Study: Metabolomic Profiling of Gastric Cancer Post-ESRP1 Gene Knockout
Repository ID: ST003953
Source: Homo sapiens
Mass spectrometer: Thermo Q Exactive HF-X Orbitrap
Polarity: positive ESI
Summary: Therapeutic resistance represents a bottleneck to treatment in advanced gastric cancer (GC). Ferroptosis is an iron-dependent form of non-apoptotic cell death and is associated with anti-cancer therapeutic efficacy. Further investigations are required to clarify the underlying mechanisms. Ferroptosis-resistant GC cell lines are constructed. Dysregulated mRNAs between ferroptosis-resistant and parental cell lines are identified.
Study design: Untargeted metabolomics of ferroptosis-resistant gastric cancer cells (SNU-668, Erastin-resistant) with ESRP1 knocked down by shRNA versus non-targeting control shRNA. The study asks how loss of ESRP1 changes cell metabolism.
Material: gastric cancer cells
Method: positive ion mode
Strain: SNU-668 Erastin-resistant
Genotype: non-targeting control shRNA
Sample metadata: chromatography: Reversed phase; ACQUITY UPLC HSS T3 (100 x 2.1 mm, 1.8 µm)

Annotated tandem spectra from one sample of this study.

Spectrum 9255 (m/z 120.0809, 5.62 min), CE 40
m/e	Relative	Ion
60.951	3.0
65.039	2.2	C5H5+ (loss of C3H5N)
77.040	2.2	C6H5+ (loss of C2H5N)
91.054	7.1	C7H7+ (loss of CH3N)
93.070	12.0	C7H9+ (loss of HCN)
103.054	46.2	C8H7+ (loss of NH3)
104.059	3.3
105.070	2.1
120.081	100.0	precursor
Which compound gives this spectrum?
Ion formula C8H10N+; adduct and structure open. (p = 1.00)

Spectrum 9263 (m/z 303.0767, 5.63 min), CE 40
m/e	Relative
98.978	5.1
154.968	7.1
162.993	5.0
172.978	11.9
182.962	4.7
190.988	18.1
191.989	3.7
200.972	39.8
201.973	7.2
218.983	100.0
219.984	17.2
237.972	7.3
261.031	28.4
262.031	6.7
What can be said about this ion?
No annotation.

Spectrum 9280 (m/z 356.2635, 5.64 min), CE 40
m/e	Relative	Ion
59.050	33.8	C3H7O+
73.047	18.3
89.060	100.0	C4H9O2+
90.063	6.7
147.102	55.2	C7H15O3+
161.095	12.8	C11H13O+ (loss of C5H25NO6)
165.049	9.4
205.143	18.2
218.984	12.1
249.187	12.2
303.039	8.6
339.238	27.5	C16H35O7+ (loss of NH3)
What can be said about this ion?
C16H38NO7+; most likely C16H34O7 as [M+NH4]+. No structure assigned. (p = 0.93).
Ranked candidates for C16H34O7 [M+NH4]+: CC(O)COC(C)COC(C)COC(C)COCCOCCO (11%) | CC(CO)OCC(C)OCC(C)OCC(C)OCCOCCO (in silico) (4%) | none of these (85%)

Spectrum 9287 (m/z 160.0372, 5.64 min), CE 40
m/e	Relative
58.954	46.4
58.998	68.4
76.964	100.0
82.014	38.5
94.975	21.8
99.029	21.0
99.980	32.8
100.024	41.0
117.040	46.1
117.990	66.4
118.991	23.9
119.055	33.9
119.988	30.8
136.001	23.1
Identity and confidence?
Unassigned.

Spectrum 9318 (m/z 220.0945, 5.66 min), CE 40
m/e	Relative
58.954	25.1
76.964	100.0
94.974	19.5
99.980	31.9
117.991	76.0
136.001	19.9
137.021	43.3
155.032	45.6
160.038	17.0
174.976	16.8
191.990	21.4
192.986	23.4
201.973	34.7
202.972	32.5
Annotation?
No annotation.

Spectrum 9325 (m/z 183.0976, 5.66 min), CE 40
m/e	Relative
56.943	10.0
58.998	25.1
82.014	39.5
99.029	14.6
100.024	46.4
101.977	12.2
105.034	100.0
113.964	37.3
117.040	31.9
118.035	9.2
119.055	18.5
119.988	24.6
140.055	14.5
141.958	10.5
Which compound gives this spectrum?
No annotation.

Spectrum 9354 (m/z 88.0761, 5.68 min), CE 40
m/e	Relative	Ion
53.039	1.1	C4H5+ (loss of H2O + NH3)
55.055	6.4
56.050	1.7	C3H6N+ (loss of CH4O)
60.045	3.6	C2H6NO+ (loss of C2H4)
69.984	2.3
70.066	12.1	C4H8N+ (loss of H2O)
70.980	2.6
71.013	1.1
71.074	1.3
72.045	23.0	C3H6NO+ (loss of CH4)
72.936	1.1
72.998	2.0
88.076	100.0	precursor
Identity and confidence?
Ion formula C4H10NO+; adduct and structure open. (p = 0.92).
Ranked candidates for C4H9NO [M+H]+: Isobutyramide, CC(C)C(N)=O (34%) | Dimethylacetamide, CC(=O)N(C)C (17%) | Butyramide, CCCC(N)=O (13%) | 2-amino-2-methylcyclopropan-1-ol, CC1(N)CC1O (4%) | butanal oxime, CCCC=NO (4%) | none of these (28%)

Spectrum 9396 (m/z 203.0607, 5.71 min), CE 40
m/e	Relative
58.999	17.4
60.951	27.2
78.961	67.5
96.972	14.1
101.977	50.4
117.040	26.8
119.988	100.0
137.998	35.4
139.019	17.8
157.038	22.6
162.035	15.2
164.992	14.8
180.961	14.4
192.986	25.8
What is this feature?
No annotation.

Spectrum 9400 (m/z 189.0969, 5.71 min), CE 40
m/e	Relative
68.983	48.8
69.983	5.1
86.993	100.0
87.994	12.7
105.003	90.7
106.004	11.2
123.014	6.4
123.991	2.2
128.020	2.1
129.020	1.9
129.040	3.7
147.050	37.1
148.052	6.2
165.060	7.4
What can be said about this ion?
No confident match or formula.

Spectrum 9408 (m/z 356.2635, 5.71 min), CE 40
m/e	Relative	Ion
57.035	6.4
59.050	29.9	C3H7O+
73.047	8.1
89.060	100.0	C4H9O2+
147.101	45.1	C7H15O3+
161.096	12.0	C11H13O+ (loss of C5H25NO6)
200.974	6.6
205.145	18.1
214.838	6.6
214.879	9.8
218.983	7.8
249.188	7.3
303.049	14.2
339.237	29.6
Annotation?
C16H38NO7+; most likely C16H34O7 as [M+NH4]+. No structure assigned. Class: Organooxygen compounds. (p = 0.92).
Ranked candidates for C16H34O7 [M+NH4]+: CC(O)COC(C)COC(C)COC(C)COCCOCCO (11%) | CC(CO)OCC(C)OCC(C)OCC(C)OCCOCCO (in silico) (4%) | none of these (85%)

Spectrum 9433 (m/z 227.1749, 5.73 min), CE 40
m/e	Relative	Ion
55.055	2.4	C4H7+ (loss of C8H16N2O2)
69.070	9.2	C5H9+ (loss of C7H14N2O2)
79.054	4.2	C6H7+ (loss of C6H16N2O2)
96.081	22.4	C6H10N+ (loss of C6H13NO2)
100.112	6.9	C6H14N+ (loss of C6H9NO2)
113.107	3.5	C6H13N2+ (loss of C6H10O2)
114.091	16.5	C6H12NO+ (loss of C6H11NO)
145.009	3.9
162.993	2.8
180.959	4.1
203.974	2.6
209.164	14.9	C12H21N2O+ (loss of H2O)
221.982	2.5
227.175	100.0	precursor
Best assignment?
Ion formula C12H23N2O2+; adduct and structure open. (p = 0.99)

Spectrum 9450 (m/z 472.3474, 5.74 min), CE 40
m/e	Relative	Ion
59.050	24.3	C3H7O+
73.029	34.0	C3H5O2+
80.055	12.2
87.045	15.3	C4H7O2+
89.060	100.0	C4H9O2+
102.068	10.1
117.092	5.7	C6H13O2+
122.058	6.6
124.081	8.7
133.086	20.3	C6H13O3+
147.101	28.2	C7H15O3+
177.112	14.0	C8H17O4+
205.144	17.9	C10H21O4+
263.186	5.4
What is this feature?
C22H50NO9+; most likely C22H46O9 as [M+NH4]+. No structure assigned. Class: Organooxygen compounds. (p = 0.91).
Ranked candidates for C22H46O9 [M+NH4]+: CC(CO)OCC(C)OCC(C)OCC(C)OCC(C)OCC(C)OCCOCCO (in silico) (12%) | CC(O)COC(C)COC(C)COC(C)COC(C)COC(C)COCCOCCO (in silico) (4%) | none of these (84%)

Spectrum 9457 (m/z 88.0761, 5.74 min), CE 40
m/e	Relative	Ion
55.055	6.2
60.045	2.7	C2H6NO+ (loss of C2H4)
63.904	1.5
69.984	2.9
70.066	9.9	C4H8N+ (loss of H2O)
70.980	2.0
72.045	22.3	C3H6NO+ (loss of CH4)
72.999	2.5
88.076	100.0	precursor
What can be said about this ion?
Ion formula C4H10NO+; adduct and structure open. (p = 0.92).
Ranked candidates for C4H9NO [M+H]+: Isobutyramide, CC(C)C(N)=O (34%) | Dimethylacetamide, CC(=O)N(C)C (17%) | Butyramide, CCCC(N)=O (13%) | 2-amino-2-methylcyclopropan-1-ol, CC1(N)CC1O (4%) | butanal oxime, CCCC=NO (4%) | none of these (28%)

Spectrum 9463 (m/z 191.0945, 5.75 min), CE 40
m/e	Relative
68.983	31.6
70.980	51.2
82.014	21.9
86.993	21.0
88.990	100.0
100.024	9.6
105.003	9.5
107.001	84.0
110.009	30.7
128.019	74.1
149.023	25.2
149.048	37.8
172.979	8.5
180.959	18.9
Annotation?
No annotation.

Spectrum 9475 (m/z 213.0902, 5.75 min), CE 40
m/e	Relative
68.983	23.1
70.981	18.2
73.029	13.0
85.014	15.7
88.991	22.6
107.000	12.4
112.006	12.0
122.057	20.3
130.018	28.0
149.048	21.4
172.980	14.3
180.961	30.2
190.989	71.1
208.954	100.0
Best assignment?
Unknown.

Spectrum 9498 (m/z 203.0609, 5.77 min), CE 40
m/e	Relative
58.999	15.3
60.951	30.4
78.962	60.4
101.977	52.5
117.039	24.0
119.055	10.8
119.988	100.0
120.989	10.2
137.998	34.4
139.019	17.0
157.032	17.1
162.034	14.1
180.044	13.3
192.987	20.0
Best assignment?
No annotation.

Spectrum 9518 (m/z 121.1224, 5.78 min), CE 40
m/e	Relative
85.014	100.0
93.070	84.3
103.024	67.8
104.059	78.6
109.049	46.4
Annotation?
Not annotated.

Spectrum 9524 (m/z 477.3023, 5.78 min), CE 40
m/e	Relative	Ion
53.030	2.9
53.037	1.8
58.042	2.1
73.029	6.1	C3H5O2+
80.055	1.9
87.045	1.4	C4H7O2+
89.060	6.9	C4H9O2+
102.068	2.4
122.057	1.6
124.080	1.8
133.086	3.2	C6H13O3+
147.050	1.6
177.113	2.0	C8H17O4+
477.302	100.0	precursor
Annotation?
C22H46NaO9+; most likely C22H46O9 as [M+Na]+. No structure assigned. Class: Organooxygen compounds. This ion alone may not settle the call. (p = 0.91)

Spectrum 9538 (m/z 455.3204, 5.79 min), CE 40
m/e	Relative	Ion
59.050	31.9	C3H7O+
73.029	13.5	C3H5O2+
73.066	3.3
80.055	3.8
87.045	10.7	C4H7O2+
89.060	100.0	C4H9O2+
102.068	3.5
103.076	4.1	C5H11O2+
117.091	4.4	C6H13O2+
124.081	3.9
133.086	6.0	C6H13O3+
147.101	37.5	C7H15O3+
177.113	3.5
205.142	11.7
Best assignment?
C22H47O9+; most likely C22H46O9 as [M+H]+. No structure assigned. (p = 0.97)

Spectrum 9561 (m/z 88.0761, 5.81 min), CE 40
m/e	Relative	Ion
53.039	1.7	C4H5+ (loss of H2O + NH3)
55.055	7.7
56.050	3.2	C3H6N+ (loss of CH4O)
60.045	3.1	C2H6NO+ (loss of C2H4)
70.065	10.8	C4H8N+ (loss of H2O)
70.980	1.7
72.045	25.4	C3H6NO+ (loss of CH4)
72.999	5.7
88.076	100.0	precursor
What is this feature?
Ion formula C4H10NO+; adduct and structure open. (p = 0.92).
Ranked candidates for C4H9NO [M+H]+: Isobutyramide, CC(C)C(N)=O (34%) | Dimethylacetamide, CC(=O)N(C)C (17%) | Butyramide, CCCC(N)=O (13%) | 2-amino-2-methylcyclopropan-1-ol, CC1(N)CC1O (4%) | butanal oxime, CCCC=NO (4%) | none of these (28%)
